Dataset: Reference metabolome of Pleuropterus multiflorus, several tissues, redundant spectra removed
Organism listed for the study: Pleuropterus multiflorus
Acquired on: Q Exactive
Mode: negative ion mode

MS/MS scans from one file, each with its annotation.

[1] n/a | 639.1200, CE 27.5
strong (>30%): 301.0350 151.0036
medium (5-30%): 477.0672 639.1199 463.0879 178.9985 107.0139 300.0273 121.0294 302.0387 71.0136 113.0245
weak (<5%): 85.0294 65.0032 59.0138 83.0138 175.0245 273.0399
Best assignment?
C27H27O18-; most likely C27H28O18 as [M-H]-. No structure assigned. (p = 0.99).
Possible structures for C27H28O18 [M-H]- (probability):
  13% O=C(O)C1OC(Oc2cc(-c3oc4cc(OC5OC(CO)C(O)C(O)C5O)cc(O)c4c(=O)c3O)ccc2O)C(O)C(O)C1O
  87% none of these
Assigned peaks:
  639.1199 = C27H27O18- precursor
  477.0672 = C21H17O13- (loss of C6H10O5)
  463.0879 = C21H19O12- (loss of C6H8O6)
  301.0350 = C15H9O7-
  121.0294 = C7H5O2-
  113.0245 = C5H5O3-
  85.0294 = C4H5O2-
  71.0136 = C3H3O2-

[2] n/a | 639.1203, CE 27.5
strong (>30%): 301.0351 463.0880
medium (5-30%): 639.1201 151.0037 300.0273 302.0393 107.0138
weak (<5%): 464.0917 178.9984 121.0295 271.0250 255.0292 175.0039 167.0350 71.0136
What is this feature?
C27H27O18-; most likely C27H28O18 as [M-H]-. No structure assigned. Class: Flavonoids. (p = 0.99).
Possible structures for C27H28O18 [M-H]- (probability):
  13% O=C(O)C1OC(Oc2cc(-c3oc4cc(OC5OC(CO)C(O)C(O)C5O)cc(O)c4c(=O)c3O)ccc2O)C(O)C(O)C1O
  87% none of these
Assigned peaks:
  639.1201 = C27H27O18- precursor
  463.0880 = C21H19O12- (loss of C6H8O6)
  301.0351 = C15H9O7-
  300.0273 = C15H8O7-•

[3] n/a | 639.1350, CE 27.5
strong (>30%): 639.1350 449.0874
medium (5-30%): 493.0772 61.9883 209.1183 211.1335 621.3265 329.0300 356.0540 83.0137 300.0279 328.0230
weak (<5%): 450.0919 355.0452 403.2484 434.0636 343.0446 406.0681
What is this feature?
Ion formula C31H27O15-; adduct and structure open. (p = 0.95).
Assigned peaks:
  639.1350 = C31H27O15- precursor
  493.0772 = C25H17O11- (loss of C6H10O4)
  449.0874 = C24H17O9- (loss of C7H10O6)
  434.0636 = C23H14O9-•
  356.0540 = C18H12O8-•
  355.0452 = C18H11O8-
  329.0300 = C16H9O8-
  300.0279 = C15H8O7-•
  209.1183 = C12H17O3-
  83.0137 = C4H3O2-

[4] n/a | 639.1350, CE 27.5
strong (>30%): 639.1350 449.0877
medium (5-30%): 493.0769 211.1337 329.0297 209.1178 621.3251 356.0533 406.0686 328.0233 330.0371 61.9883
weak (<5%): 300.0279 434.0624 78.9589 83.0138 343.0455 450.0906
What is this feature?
Ion formula C31H27O15-; adduct and structure open. (p = 0.95).
Assigned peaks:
  639.1350 = C31H27O15- precursor
  493.0769 = C25H17O11- (loss of C6H10O4)
  449.0877 = C24H17O9- (loss of C7H10O6)
  406.0686 = C22H14O8-•
  356.0533 = C18H12O8-•
  343.0455 = C17H11O8-
  329.0297 = C16H9O8-
  300.0279 = C15H8O7-•
  209.1178 = C12H17O3-
  83.0138 = C4H3O2-

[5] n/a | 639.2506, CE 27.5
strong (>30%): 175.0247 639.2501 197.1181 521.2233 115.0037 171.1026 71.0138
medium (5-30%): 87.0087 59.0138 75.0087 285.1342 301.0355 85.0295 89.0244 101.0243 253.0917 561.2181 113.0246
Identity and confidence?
Precursor ion composition C27H43O17-; no structure assigned.
Assigned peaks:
  639.2501 = C27H43O17- precursor
  561.2181 = C25H37O14- (loss of C2H6O3)
  521.2233 = C23H37O13- (loss of C4H6O4)
  301.0355 = C15H9O7-
  285.1342 = C14H21O6-
  197.1181 = C11H17O3-
  175.0247 = C6H7O6-
  171.1026 = C9H15O3-
  115.0037 = C4H3O4-
  113.0246 = C5H5O3-
  101.0243 = C4H5O3-
  89.0244 = C3H5O3-
  87.0087 = C3H3O3-
  85.0295 = C4H5O2-
  75.0087 = C2H3O3-
  71.0138 = C3H3O2-
  59.0138 = C2H3O2-

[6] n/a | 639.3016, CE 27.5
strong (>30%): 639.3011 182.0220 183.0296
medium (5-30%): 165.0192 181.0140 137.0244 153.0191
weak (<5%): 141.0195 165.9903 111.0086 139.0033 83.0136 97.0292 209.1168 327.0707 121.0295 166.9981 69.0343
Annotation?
Not annotated.

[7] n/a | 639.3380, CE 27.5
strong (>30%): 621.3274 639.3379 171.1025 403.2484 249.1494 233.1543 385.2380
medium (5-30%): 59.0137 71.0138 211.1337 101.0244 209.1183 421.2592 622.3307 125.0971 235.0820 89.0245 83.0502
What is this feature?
Tentative composition C33H51O12-. (p = 0.63).
Assigned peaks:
  639.3379 = C33H51O12- precursor
  621.3274 = C33H49O11- (loss of H2O)
  421.2592 = C24H37O6-
  403.2484 = C24H35O5-
  385.2380 = C24H33O4-
  249.1494 = C15H21O3-
  235.0820 = C9H15O7-
  233.1543 = C15H21O2-
  211.1337 = C12H19O3-
  209.1183 = C12H17O3-
  171.1025 = C9H15O3-
  125.0971 = C8H13O-
  101.0244 = C4H5O3-
  89.0245 = C3H5O3-
  83.0502 = C5H7O-
  71.0138 = C3H3O2-
  59.0137 = C2H3O2-

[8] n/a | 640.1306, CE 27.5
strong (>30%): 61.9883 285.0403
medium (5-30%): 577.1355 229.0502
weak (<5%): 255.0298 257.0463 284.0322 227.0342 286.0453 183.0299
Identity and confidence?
No confident match or formula.

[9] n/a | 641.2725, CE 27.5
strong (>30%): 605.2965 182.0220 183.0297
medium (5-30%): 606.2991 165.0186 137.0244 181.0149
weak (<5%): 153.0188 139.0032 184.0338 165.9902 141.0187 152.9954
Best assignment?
No confident match or formula.

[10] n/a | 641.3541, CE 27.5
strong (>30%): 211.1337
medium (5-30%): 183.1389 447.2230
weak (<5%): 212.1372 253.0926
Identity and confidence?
C33H53O12- fits the precursor and fragments; [M-H]- of C33H54O12. Structure not assigned.
Assigned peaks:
  447.2230 = C21H35O10- (loss of C12H18O2)
  211.1337 = C12H19O3-
  183.1389 = C11H19O2-

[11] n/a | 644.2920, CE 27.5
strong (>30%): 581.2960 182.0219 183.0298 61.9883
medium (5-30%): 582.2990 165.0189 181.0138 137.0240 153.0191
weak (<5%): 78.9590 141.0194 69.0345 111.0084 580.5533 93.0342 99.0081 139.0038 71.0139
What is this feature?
Not annotated.

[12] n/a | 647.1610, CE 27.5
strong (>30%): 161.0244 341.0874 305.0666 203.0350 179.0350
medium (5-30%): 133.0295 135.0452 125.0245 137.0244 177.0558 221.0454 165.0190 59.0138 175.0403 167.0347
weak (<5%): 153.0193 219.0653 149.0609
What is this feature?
Tentative composition C30H31O16-. (p = 0.78).
Assigned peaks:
  341.0874 = C15H17O9-
  305.0666 = C15H13O7-
  221.0454 = C11H9O5-
  203.0350 = C11H7O4-
  179.0350 = C9H7O4-
  177.0558 = C10H9O3-
  175.0403 = C10H7O3-
  167.0347 = C8H7O4-
  165.0190 = C8H5O4-
  161.0244 = C9H5O3-
  153.0193 = C7H5O4-
  149.0609 = C9H9O2-
  137.0244 = C7H5O3-
  135.0452 = C8H7O2-
  133.0295 = C8H5O2-
  125.0245 = C6H5O3-
  59.0138 = C2H3O2-

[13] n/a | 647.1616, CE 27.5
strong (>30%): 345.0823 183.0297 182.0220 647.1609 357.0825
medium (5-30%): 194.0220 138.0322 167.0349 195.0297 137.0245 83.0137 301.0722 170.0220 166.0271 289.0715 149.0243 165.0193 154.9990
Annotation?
C30H31O16-; most likely C30H32O16 as [M-H]-. No structure assigned. (p = 1.00).
Assigned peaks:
  647.1609 = C30H31O16- precursor
  357.0825 = C15H17O10-
  345.0823 = C14H17O10-
  301.0722 = C16H13O6-
  289.0715 = C15H13O6-
  195.0297 = C9H7O5-
  194.0220 = C9H6O5-•
  183.0297 = C8H7O5-
  182.0220 = C8H6O5-•
  167.0349 = C8H7O4-
  165.0193 = C8H5O4-
  149.0243 = C8H5O3-
  138.0322 = C7H6O3-•
  137.0245 = C7H5O3-
  83.0137 = C4H3O2-

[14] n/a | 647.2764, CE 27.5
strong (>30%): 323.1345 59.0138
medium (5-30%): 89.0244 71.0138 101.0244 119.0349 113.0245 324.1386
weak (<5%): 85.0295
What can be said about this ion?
Ion formula C26H47O18-; adduct and structure open. (p = 0.98).
Assigned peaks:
  323.1345 = C13H23O9-
  119.0349 = C4H7O4-
  113.0245 = C5H5O3-
  101.0244 = C4H5O3-
  89.0244 = C3H5O3-
  71.0138 = C3H3O2-
  59.0138 = C2H3O2-

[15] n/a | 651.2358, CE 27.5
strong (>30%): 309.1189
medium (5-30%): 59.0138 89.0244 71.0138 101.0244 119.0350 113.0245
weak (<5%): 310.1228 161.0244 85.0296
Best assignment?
Ion formula C24H43O20-; adduct and structure open. (p = 0.93).
Assigned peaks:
  309.1189 = C12H21O9-
  119.0350 = C4H7O4-
  113.0245 = C5H5O3-
  101.0244 = C4H5O3-
  89.0244 = C3H5O3-
  71.0138 = C3H3O2-
  59.0138 = C2H3O2-

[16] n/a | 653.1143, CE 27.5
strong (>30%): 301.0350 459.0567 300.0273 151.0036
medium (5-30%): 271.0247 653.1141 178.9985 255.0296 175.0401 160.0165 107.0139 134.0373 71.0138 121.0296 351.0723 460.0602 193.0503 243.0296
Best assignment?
C31H25O16-; most likely C31H26O16 as [M-H]-. No structure assigned. Class: Flavonoids. (p = 1.00).
Possible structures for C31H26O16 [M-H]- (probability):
  18% COc1cc(C=CC(=O)OC2C(Oc3c(-c4ccc(O)c(O)c4)oc4cc(O)cc(O)c4c3=O)OC(C(=O)O)C(O)C2O)ccc1O (in silico)
  5% COc1ccc(C=CC(=O)OC2C(C(=O)O)OC(Oc3c(-c4ccc(O)c(O)c4)oc4cc(O)cc(O)c4c3=O)C(O)C2O)cc1O
  77% none of these
Assigned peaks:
  653.1141 = C31H25O16- precursor
  459.0567 = C21H15O12- (loss of C10H10O4)
  351.0723 = C16H15O9-
  301.0350 = C15H9O7-
  300.0273 = C15H8O7-•
  243.0296 = C13H7O5-
  193.0503 = C10H9O4-
  175.0401 = C10H7O3-
  121.0296 = C7H5O2-
  71.0138 = C3H3O2-

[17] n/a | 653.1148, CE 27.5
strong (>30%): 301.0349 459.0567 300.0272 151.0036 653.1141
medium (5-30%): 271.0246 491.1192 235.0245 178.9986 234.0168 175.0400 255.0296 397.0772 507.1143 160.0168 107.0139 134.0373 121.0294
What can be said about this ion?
C31H25O16-; most likely C31H26O16 as [M-H]-. No structure assigned. Class: Flavonoids. (p = 0.98).
Possible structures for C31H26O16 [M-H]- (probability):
  18% COc1cc(C=CC(=O)OC2C(Oc3c(-c4ccc(O)c(O)c4)oc4cc(O)cc(O)c4c3=O)OC(C(=O)O)C(O)C2O)ccc1O (in silico)
  5% COc1ccc(C=CC(=O)OC2C(C(=O)O)OC(Oc3c(-c4ccc(O)c(O)c4)oc4cc(O)cc(O)c4c3=O)C(O)C2O)cc1O
  77% none of these
Assigned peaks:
  653.1141 = C31H25O16- precursor
  459.0567 = C21H15O12- (loss of C10H10O4)
  397.0772 = C17H17O11-
  301.0349 = C15H9O7-
  300.0272 = C15H8O7-•
  235.0245 = C11H7O6-
  234.0168 = C11H6O6-•
  175.0400 = C10H7O3-
  121.0294 = C7H5O2-

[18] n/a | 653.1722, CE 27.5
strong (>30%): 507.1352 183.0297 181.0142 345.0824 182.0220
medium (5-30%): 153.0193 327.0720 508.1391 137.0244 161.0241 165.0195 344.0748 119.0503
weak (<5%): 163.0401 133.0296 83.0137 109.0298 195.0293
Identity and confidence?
C29H33O17-; most likely C29H34O17 as [M-H]-. No structure assigned. Class: Organooxygen compounds. (p = 0.99).
Assigned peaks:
  507.1352 = C20H27O15- (loss of C9H6O2)
  345.0824 = C14H17O10-
  327.0720 = C14H15O9-
  183.0297 = C8H7O5-
  182.0220 = C8H6O5-•
  181.0142 = C8H5O5-
  165.0195 = C8H5O4-
  163.0401 = C9H7O3-
  161.0241 = C9H5O3-
  153.0193 = C7H5O4-
  137.0244 = C7H5O3-
  119.0503 = C8H7O-

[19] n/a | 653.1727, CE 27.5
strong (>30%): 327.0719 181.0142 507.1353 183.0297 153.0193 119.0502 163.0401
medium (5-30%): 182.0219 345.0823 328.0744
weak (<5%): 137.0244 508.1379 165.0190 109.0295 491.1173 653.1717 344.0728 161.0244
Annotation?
C29H33O17-; most likely C29H34O17 as [M-H]-. No structure assigned. Class: Organooxygen compounds. (p = 0.99).
Assigned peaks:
  653.1717 = C29H33O17- precursor
  507.1353 = C20H27O15- (loss of C9H6O2)
  345.0823 = C14H17O10-
  327.0719 = C14H15O9-
  183.0297 = C8H7O5-
  182.0219 = C8H6O5-•
  181.0142 = C8H5O5-
  165.0190 = C8H5O4-
  163.0401 = C9H7O3-
  153.0193 = C7H5O4-
  137.0244 = C7H5O3-
  119.0502 = C8H7O-
  109.0295 = C6H5O2-

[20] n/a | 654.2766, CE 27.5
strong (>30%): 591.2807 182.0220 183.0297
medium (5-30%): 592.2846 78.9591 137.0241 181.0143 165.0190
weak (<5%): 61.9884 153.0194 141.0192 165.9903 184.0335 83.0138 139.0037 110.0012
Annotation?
Not annotated.

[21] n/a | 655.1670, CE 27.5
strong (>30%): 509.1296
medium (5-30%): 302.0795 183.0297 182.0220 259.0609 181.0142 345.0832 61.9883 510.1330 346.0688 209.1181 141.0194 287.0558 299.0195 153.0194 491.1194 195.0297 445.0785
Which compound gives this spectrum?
Ion formula C32H31O15-; adduct and structure open. (p = 0.98).
Assigned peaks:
  509.1296 = C23H25O13- (loss of C9H6O2)
  491.1194 = C23H23O12- (loss of C9H8O3)
  445.0785 = C21H17O11-
  346.0688 = C17H14O8-•
  345.0832 = C14H17O10-
  302.0795 = C16H14O6-•
  287.0558 = C15H11O6-
  259.0609 = C14H11O5-
  209.1181 = C12H17O3-
  195.0297 = C9H7O5-
  183.0297 = C8H7O5-
  182.0220 = C8H6O5-•
  181.0142 = C8H5O5-
  153.0194 = C7H5O4-
  141.0194 = C6H5O4-

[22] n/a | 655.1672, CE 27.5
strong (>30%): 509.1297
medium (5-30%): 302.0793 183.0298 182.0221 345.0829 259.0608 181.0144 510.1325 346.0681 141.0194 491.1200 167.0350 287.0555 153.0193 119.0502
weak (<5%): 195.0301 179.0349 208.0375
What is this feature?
C32H31O15-; most likely C32H32O15 as [M-H]-. No structure assigned. (p = 0.96).
Assigned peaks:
  509.1297 = C23H25O13- (loss of C9H6O2)
  491.1200 = C23H23O12- (loss of C9H8O3)
  345.0829 = C14H17O10-
  302.0793 = C16H14O6-•
  287.0555 = C15H11O6-
  259.0608 = C14H11O5-
  195.0301 = C9H7O5-
  183.0298 = C8H7O5-
  182.0221 = C8H6O5-•
  181.0144 = C8H5O5-
  179.0349 = C9H7O4-
  167.0350 = C8H7O4-
  153.0193 = C7H5O4-
  141.0194 = C6H5O4-
  119.0502 = C8H7O-

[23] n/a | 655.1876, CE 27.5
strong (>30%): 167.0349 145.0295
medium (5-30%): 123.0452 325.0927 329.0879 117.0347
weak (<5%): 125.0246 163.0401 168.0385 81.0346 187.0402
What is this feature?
Ion formula C29H35O17-; adduct and structure open. (p = 0.98).
Assigned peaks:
  329.0879 = C14H17O9-
  325.0927 = C15H17O8-
  167.0349 = C8H7O4-
  145.0295 = C9H5O2-
  125.0246 = C6H5O3-
  123.0452 = C7H7O2-
  117.0347 = C8H5O-

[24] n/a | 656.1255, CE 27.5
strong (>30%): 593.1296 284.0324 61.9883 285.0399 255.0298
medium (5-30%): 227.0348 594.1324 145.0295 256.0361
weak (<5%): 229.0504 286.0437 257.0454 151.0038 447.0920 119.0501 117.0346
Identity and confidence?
Unknown.

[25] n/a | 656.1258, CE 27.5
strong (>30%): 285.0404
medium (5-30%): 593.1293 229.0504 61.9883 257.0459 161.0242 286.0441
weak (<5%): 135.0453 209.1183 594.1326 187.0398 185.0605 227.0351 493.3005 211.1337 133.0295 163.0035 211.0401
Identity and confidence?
Precursor ion composition C30H26NO16-; no structure assigned.
Assigned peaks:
  285.0404 = C15H9O6-
  257.0459 = C14H9O5-
  229.0504 = C13H9O4-
  161.0242 = C9H5O3-
  135.0453 = C8H7O2-

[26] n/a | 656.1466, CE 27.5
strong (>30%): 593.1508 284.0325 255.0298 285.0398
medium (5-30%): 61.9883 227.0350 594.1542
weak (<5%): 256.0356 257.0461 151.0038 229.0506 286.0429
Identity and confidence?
No annotation.

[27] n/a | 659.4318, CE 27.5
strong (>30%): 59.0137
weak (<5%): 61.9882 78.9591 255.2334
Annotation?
No annotation.

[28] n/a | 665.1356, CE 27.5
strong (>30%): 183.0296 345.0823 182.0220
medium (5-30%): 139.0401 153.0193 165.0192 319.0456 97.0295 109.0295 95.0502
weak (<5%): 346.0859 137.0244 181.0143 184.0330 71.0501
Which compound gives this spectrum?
Tentative composition C29H29O18-. (p = 0.61).
Assigned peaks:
  345.0823 = C14H17O10-
  319.0456 = C15H11O8-
  183.0296 = C8H7O5-
  182.0220 = C8H6O5-•
  165.0192 = C8H5O4-
  153.0193 = C7H5O4-
  139.0401 = C7H7O3-
  109.0295 = C6H5O2-
  97.0295 = C5H5O2-
  95.0502 = C6H7O-

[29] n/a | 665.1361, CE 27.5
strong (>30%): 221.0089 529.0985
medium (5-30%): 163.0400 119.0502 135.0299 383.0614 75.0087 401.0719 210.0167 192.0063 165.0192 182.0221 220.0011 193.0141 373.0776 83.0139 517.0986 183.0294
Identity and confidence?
Tentative composition C29H29O18-. (p = 0.74).
Assigned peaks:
  529.0985 = C25H21O13- (loss of C4H8O5)
  517.0986 = C24H21O13- (loss of C5H8O5)
  401.0719 = C16H17O12-
  383.0614 = C16H15O11-
  373.0776 = C15H17O11-
  210.0167 = C9H6O6-•
  193.0141 = C9H5O5-
  183.0294 = C8H7O5-
  182.0221 = C8H6O5-•
  165.0192 = C8H5O4-
  163.0400 = C9H7O3-
  135.0299 = C4H7O5-
  119.0502 = C8H7O-
  83.0139 = C4H3O2-
  75.0087 = C2H3O3-
